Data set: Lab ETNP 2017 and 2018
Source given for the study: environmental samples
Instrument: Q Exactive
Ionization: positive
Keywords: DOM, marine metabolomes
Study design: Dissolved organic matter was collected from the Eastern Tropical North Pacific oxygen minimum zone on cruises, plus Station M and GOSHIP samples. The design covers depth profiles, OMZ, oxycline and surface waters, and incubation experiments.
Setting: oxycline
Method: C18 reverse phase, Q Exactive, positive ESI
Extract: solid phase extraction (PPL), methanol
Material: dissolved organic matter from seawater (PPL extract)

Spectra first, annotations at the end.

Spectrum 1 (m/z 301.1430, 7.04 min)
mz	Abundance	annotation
301.1438	100	C18H21O4+ precursor
283.1695	26
283.1332	38	C18H19O3+
283.1049	10
273.1495	12	C17H21O3+
265.1228	10	C18H17O2+
259.1325	36	C16H19O3+
259.0973	24	C15H15O4+
255.1382	52	C17H19O2+
241.1593	12
241.1221	93	C16H17O2+
239.1435	10	C17H19O+
237.1272	20	C17H17O+
227.1423	19	C16H19O+
223.1125	22	C16H15O+
213.1273	43	C15H17O+
211.1485	10	C16H19+
211.1120	11	C15H15O+
209.1330	12	C16H17+
199.1116	52	C14H15O+
197.1324	11	C15H17+
197.0968	16	C14H13O+
195.1169	26	C15H15+
185.1325	14	C14H17+
185.0968	10	C13H13O+
181.1010	20	C14H13+
173.0962	17	C12H13O+
171.1168	21	C13H15+
169.1015	10	C13H13+
157.1012	19	C12H13+
147.0804	55	C10H11O+
135.0805	13	C9H11O+
131.0854	11	C10H11+
121.0646	36	C8H9O+
95.0856	10	C7H11+
93.0700	10	C7H9+
Spectrum 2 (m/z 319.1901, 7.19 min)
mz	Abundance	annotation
319.1906	78	C19H27O4+ precursor
301.1801	47	C19H25O3+
301.1436	30
283.1694	30	C19H23O2+
283.1336	14
273.1814	16
273.1489	24
259.1334	12
255.1738	19	C18H23O+
255.1387	22	C17H19O2+
241.1588	35	C17H21O+
231.1740	38
227.1433	13	C16H19O+
213.1635	39
213.1281	18
199.1112	12	C14H15O+
185.1321	12	C14H17+
183.1169	12	C14H15+
171.1168	27	C13H15+
159.1165	17	C12H15+
157.1012	31	C12H13+
145.1012	22	C11H13+
143.0856	15	C11H11+
133.1012	26	C10H13+
131.0854	22	C10H11+
123.0804	17	C8H11O+
121.0649	17	C8H9O+
119.0855	16	C9H11+
109.0648	62	C7H9O+
107.0855	15	C8H11+
105.0699	17	C8H9+
97.0648	100	C6H9O+
95.0856	17	C7H11+
93.0699	13	C7H9+
89.0233	17
83.0493	15	C5H7O+
Spectrum 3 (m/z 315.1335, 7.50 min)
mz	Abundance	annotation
315.1333	100	C17H19N2O4+ precursor
300.1104	8	C16H16N2O4+•
297.1497	2
297.1211	5
287.1388	2	C16H19N2O3+
279.1371	1
271.1448	2
269.1540	3
269.1271	5
258.0995	1
256.1207	3
255.1381	2
255.1114	3
251.1431	1
241.1332	48	C15H17N2O+
241.0968	14	C14H13N2O2+
227.1171	2	C14H15N2O+
226.1104	2
223.1476	1
213.1037	3
209.1332	2
198.1149	1
171.1168	1
119.0858	1
Spectrum 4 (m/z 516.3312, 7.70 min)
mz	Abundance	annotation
516.3326	100	C30H46NO6+ precursor
499.2343	2
498.3217	47	C30H44NO5+
498.2534	2
484.2853	2
480.3142	2
454.3308	3	C29H44NO3+
439.2166	2
438.3008	3	C28H40NO3+
435.2188	2
416.2789	10	C25H38NO4+
405.7968	2
322.3177	2
270.1533	1
266.1754	18	C15H24NO3+
195.1013	1
177.0900	2
173.0965	2
171.1153	1
162.1272	2
159.1174	2	C12H15+
151.0761	2
149.0960	3	C10H13O+
138.1286	2
135.0806	2
133.1007	2
121.1015	3	C9H13+
121.0651	2
119.0856	2
109.1015	2	C8H13+
109.0650	2	C7H9O+
107.0862	3	C8H11+
98.0964	3	C6H12N+
95.0855	2	C7H11+
95.0491	2	C6H7O+
93.0700	2
Spectrum 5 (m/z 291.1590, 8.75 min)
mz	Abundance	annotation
291.1584	100	C17H23O4+ precursor
273.1846	24
273.1487	66	C17H21O3+
255.1389	20	C17H19O2+
245.1539	74	C16H21O2+
231.1383	28	C15H19O2+
227.1434	29	C16H19O+
217.1228	17	C14H17O2+
213.1276	15	C15H17O+
203.1436	11	C14H19O+
203.1068	12	C13H15O2+
201.1640	11
199.1483	23
189.1275	11	C13H17O+
189.0908	14	C12H13O2+
187.1114	19	C13H15O+
185.1327	25	C14H17+
185.0965	11	C13H13O+
175.1119	11	C12H15O+
173.1326	12
173.0965	13	C12H13O+
171.1164	20	C13H15+
161.0962	11	C11H13O+
159.1169	21	C12H15+
159.0804	12	C11H11O+
157.1013	17	C12H13+
145.1014	19	C11H13+
135.1170	14
133.1013	14	C10H13+
130.0655	17
121.1011	14	C9H13+
119.0854	19	C9H11+
109.1014	11	C8H13+
107.0859	16	C8H11+
95.0857	12	C7H11+
81.0700	11	C6H9+
Spectrum 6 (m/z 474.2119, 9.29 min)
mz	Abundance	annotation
474.2080	11	C25H32NO8+ precursor
456.1983	14
412.2117	100	C24H30NO5+
410.1953	7	C24H28NO5+
394.2012	49	C24H28NO4+
376.1913	7	C24H26NO3+
374.1233	4
366.2057	8	C23H28NO3+
350.2115	5	C23H28NO2+
276.0857	8	C14H14NO5+
258.0769	4
252.0138	97	C10H6NO7+
222.0403	7	C10H8NO5+
218.0454	8	C11H8NO4+
208.0244	5	C9H6NO5+
205.1951	5	C15H25+
204.0297	6	C10H6NO4+
192.0289	4	C9H6NO4+
191.1794	51	C14H23+
190.0499	5	C10H8NO3+
189.1637	11	C14H21+
178.0499	9	C9H8NO3+
176.0351	10	C9H6NO3+
149.1325	8	C11H17+
147.1169	4	C11H15+
137.1326	20	C10H17+
135.1166	14	C10H15+
133.1011	7	C10H13+
123.1168	20	C9H15+
121.1010	14	C9H13+
119.0853	6	C9H11+
109.1012	20	C8H13+
107.0857	7	C8H11+
95.0854	27	C7H11+
93.0697	4	C7H9+
81.0700	24	C6H9+
Spectrum 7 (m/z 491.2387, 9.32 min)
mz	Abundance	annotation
474.2129	71	C25H32NO8+
456.2014	41	C25H30NO7+
438.1906	4	C25H28NO6+
412.2117	100	C24H30NO5+
410.1948	8	C24H28NO5+
394.2012	28	C24H28NO4+
368.2238	4
350.0844	4
332.0744	4
288.0858	5	C15H14NO5+
276.0869	10	C14H14NO5+
252.0139	79	C10H6NO7+
231.1384	4	C15H19O2+
227.1055	4
222.0392	7	C10H8NO5+
208.0246	6	C9H6NO5+
191.1793	33	C14H23+
189.1637	12	C14H21+
178.0497	10	C9H8NO3+
176.0342	7	C9H6NO3+
171.1178	5	C13H15+
159.1170	5	C12H15+
149.1325	11	C11H17+
147.1168	5	C11H15+
137.1325	21	C10H17+
135.1165	8	C10H15+
133.1012	9	C10H13+
123.1170	15	C9H15+
121.1013	11	C9H13+
119.0852	7	C9H11+
109.1009	19	C8H13+
107.0856	12	C8H11+
97.1009	4	C7H13+
95.0855	26	C7H11+
93.0699	7	C7H9+
81.0699	23	C6H9+
Spectrum 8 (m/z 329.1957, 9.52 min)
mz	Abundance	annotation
311.1916	13
293.1754	21	C17H25O4+
279.1592	100	C16H23O4+
261.1484	32	C16H21O3+
253.1792	12	C15H25O3+
251.1640	18	C15H23O3+
243.1379	28	C16H19O2+
235.1692	20	C15H23O2+
233.1535	16	C15H21O2+
223.1315	17
215.1429	24	C15H19O+
205.1221	27
195.1387	12	C12H19O2+
177.1272	14	C12H17O+
173.1319	11	C13H17+
161.1324	20	C12H17+
159.1166	14	C12H15+
151.0753	17	C9H11O2+
149.0961	33	C10H13O+
141.0909	30	C8H13O2+
137.0598	14	C8H9O2+
135.0804	17	C9H11O+
123.0805	28	C8H11O+
121.1012	30	C9H13+
121.0647	22	C8H9O+
119.0855	13	C9H11+
117.0547	29	C5H9O3+
111.0803	14	C7H11O+
109.1011	11	C8H13+
109.0648	13	C7H9O+
107.0855	37	C8H11+
105.0698	15	C8H9+
95.0855	31	C7H11+
93.0699	15	C7H9+
85.0284	42	C4H5O2+
81.0700	20	C6H9+
Spectrum 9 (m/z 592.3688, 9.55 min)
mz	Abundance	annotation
557.3334	27	C29H49O10+
539.3217	33	C29H47O9+
415.2319	34	C21H35O8+
397.2214	9
387.2377	82	C20H35O7+
370.1518	4
369.2276	53	C20H33O6+
328.7092	5
272.9006	4
245.1381	23	C12H21O5+
227.1279	94	C12H19O4+
189.1121	100	C9H17O4+
179.8486	4
171.1017	17	C9H15O3+
153.0911	16	C9H13O2+
143.1063	6	C8H15O2+
135.0804	10	C9H11O+
125.0960	91	C8H13O+
109.1011	7	C8H13+
107.0856	18	C8H11+
97.1012	57	C7H13+
91.8703	5
83.9128	4
83.0856	16	C6H11+
81.0700	11	C6H9+
79.0543	7	C6H7+
Spectrum 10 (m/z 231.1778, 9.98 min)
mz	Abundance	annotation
231.1779	100	C13H27OS+ precursor
213.1676	2	C13H25S+
213.1271	3
191.0779	1
189.1281	2
189.1127	2
185.1331	3
185.0954	3
179.0576	1
171.1174	1
161.0984	2
157.1017	4
147.0834	2	C7H15OS+
145.1011	2
143.0875	2
133.0679	2	C6H13OS+
129.0728	3	C7H13S+
125.1324	1	C9H17+
123.1169	2	C9H15+
119.0527	2	C5H11OS+
115.0575	5	C6H11S+
111.1170	6	C8H15+
109.1014	4	C8H13+
105.0368	1	C4H9OS+
101.0595	3
101.0420	3	C5H9S+
97.1015	13	C7H13+
95.0855	3	C7H11+
91.0214	3	C3H7OS+
87.0265	5	C4H7S+
85.1012	3	C6H13+
83.0858	15	C6H11+
81.0701	8	C6H9+
77.0058	9	C2H5OS+
Spectrum 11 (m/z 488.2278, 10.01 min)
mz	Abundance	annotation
470.2169	3
447.2356	4
426.2282	33	C25H32NO5+
408.2199	2
394.2024	8	C24H28NO4+
376.1915	2
366.2060	3
348.1959	3
320.2039	2
266.0294	12	C11H8NO7+
252.0504	17	C11H10NO6+
252.0137	3
236.0552	11	C11H10NO5+
234.0399	50	C11H8NO5+
218.0447	2
206.0448	10	C10H8NO4+
204.0286	3
192.0299	3
191.1795	100	C14H23+
189.1638	5	C14H21+
164.0342	5	C8H6NO3+
149.1331	4	C11H17+
147.1166	2
137.1322	4
135.1169	10	C10H15+
133.1013	4
123.1171	4	C9H15+
121.1012	7	C9H13+
119.0858	3
109.1013	8	C8H13+
107.0857	7	C8H11+
105.0702	3
97.1009	2
95.0856	14	C7H11+
89.0601	3
81.0700	5	C6H9+
Spectrum 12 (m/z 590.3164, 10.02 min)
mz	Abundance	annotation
573.2915	54	C28H45O12+
571.8846	5
501.2316	6	C24H37O11+
485.5199	5
418.8123	6
373.1862	40	C18H29O8+
343.0906	6
245.1384	6	C12H21O5+
238.8227	5
227.1286	14	C12H19O4+
201.1125	32	C10H17O4+
183.1020	13	C10H15O3+
173.0809	100	C8H13O4+
160.8932	5
155.0702	55	C8H11O3+
147.0653	21	C6H11O4+
129.0545	26	C6H9O3+
111.0442	32	C6H7O2+
101.0598	18	C5H9O2+
83.0493	5	C5H7O+
Spectrum 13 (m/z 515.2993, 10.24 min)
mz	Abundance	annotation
497.2886	69	C30H41O6+
479.2784	44	C30H39O5+
461.2658	9
451.2842	57	C29H39O4+
435.2917	10
433.2740	49	C29H37O3+
423.2899	45	C28H39O3+
407.2934	10	C28H39O2+
405.2780	100	C28H37O2+
389.2831	19	C28H37O+
387.2693	16	C28H35O+
377.2832	74	C27H37O+
365.2112	13	C24H29O3+
363.1949	9
361.2890	23	C27H37+
359.2702	10
349.2884	41	C26H37+
335.1998	18	C23H27O2+
319.2038	8
307.2090	8
293.1922	9
253.1227	10	C17H17O2+
231.1381	11	C15H19O2+
229.1230	9	C15H17O2+
213.0920	9
201.1270	11	C14H17O+
187.1485	56	C14H19+
185.1325	11	C14H17+
175.1480	15	C13H19+
137.1329	10	C10H17+
123.1169	11	C9H15+
123.0409	10
109.1014	8	C8H13+
107.0860	9	C8H11+
105.0705	8	C8H9+
83.0859	10	C6H11+
Spectrum 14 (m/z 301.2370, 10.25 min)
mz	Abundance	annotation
301.2378	100	C17H33O4+ precursor
265.2164	24	C17H29O2+
247.2059	13	C17H27O+
237.2215	28	C16H29O+
229.1958	9	C17H25+
219.2111	34	C16H27+
181.1591	7	C12H21O+
177.1639	9
167.1430	14	C11H19O+
165.1276	8	C11H17O+
163.1480	21	C12H19+
153.1276	14	C10H17O+
149.1326	34	C11H17+
147.1172	12	C11H15+
139.1118	17	C9H15O+
137.1327	10	C10H17+
135.1168	39	C10H15+
133.1012	7	C10H13+
129.0913	7	C7H13O2+
125.0961	18	C8H13O+
123.1168	23	C9H15+
121.1013	38	C9H13+
111.1169	10	C8H15+
111.0806	15	C7H11O+
109.1013	39	C8H13+
107.0855	20	C8H11+
105.0698	6	C8H9+
97.1012	28	C7H13+
97.0649	20	C6H9O+
95.0855	63	C7H11+
93.0700	17	C7H9+
85.1015	11	C6H13+
85.0649	5	C5H9O+
83.0857	36	C6H11+
81.0700	58	C6H9+
79.0544	8	C6H7+
Spectrum 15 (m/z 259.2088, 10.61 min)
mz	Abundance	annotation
259.2090	100	C15H31OS+ precursor
175.1145	2	C9H19OS+
173.1325	2
147.0838	3	C7H15OS+
143.0893	1	C8H15S+
137.1328	1	C10H17+
133.0677	3	C6H13OS+
129.0739	2	C7H13S+
125.1325	2	C9H17+
115.0575	4	C6H11S+
111.1169	4	C8H15+
109.1011	3	C8H13+
105.0371	1	C4H9OS+
101.0418	2	C5H9S+
97.1011	11	C7H13+
95.0856	6	C7H11+
91.0213	3	C3H7OS+
87.0264	7	C4H7S+
85.1013	3	C6H13+
83.0856	14	C6H11+
81.0700	5	C6H9+
77.0058	5	C2H5OS+
75.0139	1

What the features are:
1 (301.1430): Ion formula C18H21O4+; adduct and structure open. Confidence 1.00.
2 (319.1901): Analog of Testololactone (CC12CCC3C(CC=C4CC(=O)CCC43C)C1CCC(=O)O2); mass difference +15.9949, +O. So [M+H]+ of C19H26O4. Treat the relationship as a lead only.
3 (315.1335): Likely formula C17H18N2O4 ([M+H]+, ion C17H19N2O4+). Confidence 0.99.
4 (516.3312): Ion formula C30H46NO6+; adduct and structure open. Confidence 1.00.
5 (291.1590): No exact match. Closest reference: parthenolide, C=C1C(=O)OC2C1CCC(C)=CCCC1(C)OC21 ([M+H]+ 249.1485), shifted by +42.0106 (+C2H2O). Ion C17H23O4+, neutral C17H22O4. The scaffold is a hypothesis.
6 (474.2119): Ion formula C25H32NO8+; adduct and structure open. Class: Naphthopyrans. Confidence 1.00. May be an in-source fragment of 7.
7 (491.2387): Likely formula C25H31NO8 ([M+NH4]+, ion C25H35N2O8+). Confidence 0.96.
8 (329.1957): Likely formula C17H28O6 ([M+H]+, ion C17H29O6+).
9 (592.3688): Likely formula C29H50O11 ([M+NH4]+, ion C29H54NO11+). Confidence 0.99.
10 (231.1778): Likely formula C13H26OS ([M+H]+, ion C13H27OS+). Confidence 0.95.
11 (488.2278): Ion formula C26H34NO8+; adduct and structure open. Confidence 0.97.
12 (590.3164): Likely formula C28H44O12 ([M+NH4]+, ion C28H48NO12+).
13 (515.2993): Precursor ion composition C30H43O7+; no structure assigned.
14 (301.2370): Likely formula C17H32O4 ([M+H]+, ion C17H33O4+). Class: Fatty Acyls. Confidence 0.97.
Ranked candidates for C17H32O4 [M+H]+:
Heptadecanedioic acid, O=C(O)CCCCCCCCCCCCCCCC(=O)O (0.46)
not listed (0.54)
15 (259.2088): Likely formula C15H30OS ([M+H]+, ion C15H31OS+). Confidence 0.90.
